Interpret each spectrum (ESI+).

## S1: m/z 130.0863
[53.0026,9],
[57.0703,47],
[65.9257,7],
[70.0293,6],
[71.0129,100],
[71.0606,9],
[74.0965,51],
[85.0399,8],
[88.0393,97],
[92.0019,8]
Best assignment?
C6H12NO2+; most likely C6H11NO2 as [M+H]+. No structure assigned. Eluted at 1381 s. Collision energy 53.
Candidates for C6H11NO2 [M+H]+, with the chance of each: CC(C)NC(=O)C=CO (in silico) (0.09); 3-propoxyprop-2-enamide, CCCOC=CC(N)=O (0.03); 3-hydroxy-N-propylprop-2-enamide, CCCNC(=O)C=CO (0.03); something else (0.85)
Peak formulas, by exact mass: 88.0393: C3H6NO2+ loss of C3H6; 74.0965: C4H12N+ loss of C2O2; 71.0129: C3H3O2+ loss of C3H9N; 70.0293: C3H4NO+ loss of C3H8O; 57.0703: C4H9+ loss of C2H3NO2; 53.0026: C3HO+ loss of C3H11NO

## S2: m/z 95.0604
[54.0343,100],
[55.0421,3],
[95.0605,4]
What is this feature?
The ion is C5H7N2+. Eluted at 1403 s. Collision energy 53.
Peak formulas, by exact mass: 95.0605: precursor; 54.0343: C3H4N+ loss of C2H3N

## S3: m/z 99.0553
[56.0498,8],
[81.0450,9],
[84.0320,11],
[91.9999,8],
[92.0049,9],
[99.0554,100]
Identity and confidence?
The ion is C4H7N2O+. Eluted at 1387 s. Collision energy 53.
Candidates for C4H6N2O [M+H]+, with the chance of each: 1H-imidazol-5-ylmethanol, OCc1cnc[nH]1 (0.10); something else (0.90)
Peak formulas, by exact mass: 99.0554: precursor; 81.0450: C4H5N2+ loss of H2O; 56.0498: C3H6N+ loss of HNCO

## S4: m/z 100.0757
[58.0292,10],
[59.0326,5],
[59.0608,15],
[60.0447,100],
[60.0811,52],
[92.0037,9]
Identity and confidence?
The ion is C5H10NO+. Eluted at 1419 s. Collision energy 53.
Peak formulas, by exact mass: 60.0447: C2H6NO+ loss of C3H4; 58.0292: C2H4NO+ loss of C3H6

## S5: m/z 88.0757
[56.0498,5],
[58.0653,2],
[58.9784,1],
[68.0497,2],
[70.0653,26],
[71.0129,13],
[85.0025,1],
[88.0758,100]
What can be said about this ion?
C4H10NO+; most likely C4H9NO as [M+H]+. No structure assigned. Eluted at 1406 s. Collision energy 53.
Candidates for C4H9NO [M+H]+, with the chance of each: 2-(1-Aziridinyl)ethanol, OCCN1CC1 (0.29); Morpholine, C1COCCN1 (0.09); N-butan-2-ylidenehydroxylamine, CCC(C)=NO (0.08); butanal oxime, CCCC=NO (0.08); something else (0.46)
Peak formulas, by exact mass: 88.0758: precursor; 70.0653: C4H8N+ loss of H2O; 58.0653: C3H8N+ loss of CH2O; 56.0498: C3H6N+ loss of CH4O

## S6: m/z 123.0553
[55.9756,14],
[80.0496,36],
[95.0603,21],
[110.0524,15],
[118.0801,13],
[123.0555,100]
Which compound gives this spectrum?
The ion is C6H7N2O+. Eluted at 1393 s. Collision energy 53.
Candidates for C6H6N2O [M+H]+, with the chance of each: Isonicotinamide, NC(=O)c1ccncc1 (0.08); Nicotinamide, NC(=O)c1cccnc1 (0.08); CC1=NNC(=O)C12C=C2 (in silico) (0.05); something else (0.79)
Peak formulas, by exact mass: 123.0555: precursor; 95.0603: C5H7N2+ loss of CO; 80.0496: C5H6N+ loss of HNCO

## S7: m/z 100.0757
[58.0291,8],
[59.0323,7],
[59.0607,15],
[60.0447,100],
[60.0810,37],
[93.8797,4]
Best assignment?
The ion is C5H10NO+. Eluted at 1374 s. Collision energy 53.
Peak formulas, by exact mass: 60.0447: C2H6NO+ loss of C3H4; 58.0291: C2H4NO+ loss of C3H6

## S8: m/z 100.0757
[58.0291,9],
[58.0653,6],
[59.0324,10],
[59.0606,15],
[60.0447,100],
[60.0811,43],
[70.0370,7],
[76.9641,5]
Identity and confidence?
The ion is C5H10NO+. Eluted at 1397 s. Collision energy 53.
Peak formulas, by exact mass: 60.0447: C2H6NO+ loss of C3H4; 58.0653: C3H8N+ loss of C2H2O; 58.0291: C2H4NO+ loss of C3H6

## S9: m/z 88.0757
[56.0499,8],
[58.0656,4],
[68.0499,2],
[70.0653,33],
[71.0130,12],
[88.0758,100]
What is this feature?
C4H10NO+; most likely C4H9NO as [M+H]+. No structure assigned. Eluted at 1383 s. Collision energy 53.
Candidates for C4H9NO [M+H]+, with the chance of each: 2-(1-Aziridinyl)ethanol, OCCN1CC1 (0.29); Morpholine, C1COCCN1 (0.09); N-butan-2-ylidenehydroxylamine, CCC(C)=NO (0.08); butanal oxime, CCCC=NO (0.08); something else (0.46)
Peak formulas, by exact mass: 88.0758: precursor; 70.0653: C4H8N+ loss of H2O; 58.0656: C3H8N+ loss of CH2O; 56.0499: C3H6N+ loss of CH4O

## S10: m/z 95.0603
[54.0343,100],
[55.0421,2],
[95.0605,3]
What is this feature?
The ion is C5H7N2+. Eluted at 1380 s. Collision energy 53.
Peak formulas, by exact mass: 95.0605: precursor; 54.0343: C3H4N+ loss of C2H3N

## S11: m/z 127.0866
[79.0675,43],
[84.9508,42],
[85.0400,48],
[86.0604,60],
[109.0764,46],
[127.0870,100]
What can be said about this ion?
The ion is C6H11N2O+. Eluted at 1394 s. Collision energy 53.
Peak formulas, by exact mass: 127.0870: precursor; 109.0764: C6H9N2+ loss of H2O; 86.0604: C4H8NO+ loss of C2H3N; 85.0400: C3H5N2O+ loss of C3H6

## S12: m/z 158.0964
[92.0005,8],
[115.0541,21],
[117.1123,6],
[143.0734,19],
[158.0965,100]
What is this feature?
The ion is C11H12N+. Eluted at 1420 s. Collision energy 53.
Candidates, with the chance of each: Cc1ccc2ccccc2[n+]1C as [M]+ (0.05); 2,6-Dimethylquinoline, Cc1ccc2nc(C)ccc2c1 as [M+H]+ (0.04); 2,4-dimethylquinoline, Cc1cc(C)c2ccccc2n1 as [M+H]+ (0.03); 2-methylnaphthalen-1-amine, Cc1ccc2ccccc2c1N as [M+H]+ (0.03); something else (0.85)
Peak formulas, by exact mass: 158.0965: precursor; 143.0734: C10H9N+•; 115.0541: C9H7+ loss of C2H5N

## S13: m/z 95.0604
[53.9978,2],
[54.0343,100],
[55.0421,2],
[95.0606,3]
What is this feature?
The ion is C5H7N2+. Eluted at 1425 s. Collision energy 53.
Peak formulas, by exact mass: 95.0606: precursor; 54.0343: C3H4N+ loss of C2H3N

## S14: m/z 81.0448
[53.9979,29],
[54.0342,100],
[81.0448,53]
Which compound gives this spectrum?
The ion is C4H5N2+. Eluted at 1422 s. Collision energy 53.
Candidates for C4H4N2 [M+H]+, with the chance of each: Pyrimidine, c1cncnc1 (0.25); Pyrazine, c1cnccn1 (0.11); Pyridazine, c1ccnnc1 (0.05); something else (0.59)
Peak formulas, by exact mass: 81.0448: precursor; 54.0342: C3H4N+ loss of HCN

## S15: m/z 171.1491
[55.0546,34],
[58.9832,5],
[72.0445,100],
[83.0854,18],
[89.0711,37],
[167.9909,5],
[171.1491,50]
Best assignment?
C9H19N2O+; most likely C9H18N2O as [M+H]+. No structure assigned. Eluted at 1374 s. Collision energy 53.
Candidates for C9H18N2O [M+H]+, with the chance of each: 3-Cyclohexyl-1,1-dimethylurea, CN(C)C(=O)NC1CCCCC1 (0.27); something else (0.73)
Peak formulas, by exact mass: 171.1491: precursor; 89.0711: C3H9N2O+ loss of C6H10; 83.0854: C6H11+ loss of C3H8N2O; 72.0445: C3H6NO+ loss of C6H13N; 55.0546: C4H7+

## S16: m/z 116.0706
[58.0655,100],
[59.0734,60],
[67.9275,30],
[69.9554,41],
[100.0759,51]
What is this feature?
The ion is C5H10NO2+. Eluted at 1368 s. Collision energy 53.
Peak formulas, by exact mass: 58.0655: C3H8N+ loss of C2H2O2

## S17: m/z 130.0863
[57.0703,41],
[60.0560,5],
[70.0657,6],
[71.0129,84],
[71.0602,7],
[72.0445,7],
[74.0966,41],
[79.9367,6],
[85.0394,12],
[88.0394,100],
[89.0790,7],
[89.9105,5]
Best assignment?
C6H12NO2+; most likely C6H11NO2 as [M+H]+. No structure assigned. Eluted at 1403 s. Collision energy 53.
Candidates for C6H11NO2 [M+H]+, with the chance of each: CC(C)NC(=O)C=CO (in silico) (0.09); 3-propoxyprop-2-enamide, CCCOC=CC(N)=O (0.03); 3-hydroxy-N-propylprop-2-enamide, CCCNC(=O)C=CO (0.03); something else (0.85)
Peak formulas, by exact mass: 88.0394: C3H6NO2+ loss of C3H6; 74.0966: C4H12N+ loss of C2O2; 72.0445: C3H6NO+ loss of C3H6O; 71.0129: C3H3O2+ loss of C3H9N; 70.0657: C4H8N+ loss of C2H4O2; 57.0703: C4H9+ loss of C2H3NO2

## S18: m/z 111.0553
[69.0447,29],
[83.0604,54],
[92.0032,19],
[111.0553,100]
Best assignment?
The ion is C5H7N2O+. Eluted at 1365 s. Collision energy 53.
Candidates for C5H6N2O [M+H]+, with the chance of each: 1-Acetylimidazole, CC(=O)n1ccnc1 (0.24); something else (0.76)
Peak formulas, by exact mass: 111.0553: precursor; 83.0604: C4H7N2+ loss of CO; 69.0447: C3H5N2+ loss of C2H2O

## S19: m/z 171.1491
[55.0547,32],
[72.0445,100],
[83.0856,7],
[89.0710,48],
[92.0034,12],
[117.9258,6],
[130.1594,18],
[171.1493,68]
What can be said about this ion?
C9H19N2O+; most likely C9H18N2O as [M+H]+. No structure assigned. Eluted at 1419 s. Collision energy 53.
Candidates for C9H18N2O [M+H]+, with the chance of each: 3-Cyclohexyl-1,1-dimethylurea, CN(C)C(=O)NC1CCCCC1 (0.44); something else (0.56)
Peak formulas, by exact mass: 171.1493: precursor; 89.0710: C3H9N2O+ loss of C6H10; 83.0856: C6H11+ loss of C3H8N2O; 72.0445: C3H6NO+ loss of C6H13N; 55.0547: C4H7+

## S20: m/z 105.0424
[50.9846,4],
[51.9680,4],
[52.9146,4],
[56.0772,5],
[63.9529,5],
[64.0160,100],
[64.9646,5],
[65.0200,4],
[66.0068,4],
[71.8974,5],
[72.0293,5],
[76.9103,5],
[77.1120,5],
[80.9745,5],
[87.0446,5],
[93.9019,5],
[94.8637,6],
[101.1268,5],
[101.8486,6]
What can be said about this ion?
The ion is C4H6N2Na+. This ion alone may not settle the call. Eluted at 1383 s. Collision energy 53.
Peak formulas, by exact mass: 64.0160: C2H3NNa+ loss of C2H3N

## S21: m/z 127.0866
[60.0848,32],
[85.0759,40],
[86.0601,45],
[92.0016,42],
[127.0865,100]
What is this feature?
The ion is C6H11N2O+. Eluted at 1365 s. Collision energy 53.
Peak formulas, by exact mass: 127.0865: precursor; 86.0601: C4H8NO+ loss of C2H3N; 85.0759: C4H9N2+ loss of C2H2O

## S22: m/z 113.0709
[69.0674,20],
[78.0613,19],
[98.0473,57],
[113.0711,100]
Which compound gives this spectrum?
The ion is C5H9N2O+. Eluted at 1409 s. Collision energy 53.

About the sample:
Instrument: Thermo Q Exactive Orbitrap
Study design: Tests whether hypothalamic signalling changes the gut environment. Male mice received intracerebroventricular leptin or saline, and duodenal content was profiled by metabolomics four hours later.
Run details: run type: blank
Dataset: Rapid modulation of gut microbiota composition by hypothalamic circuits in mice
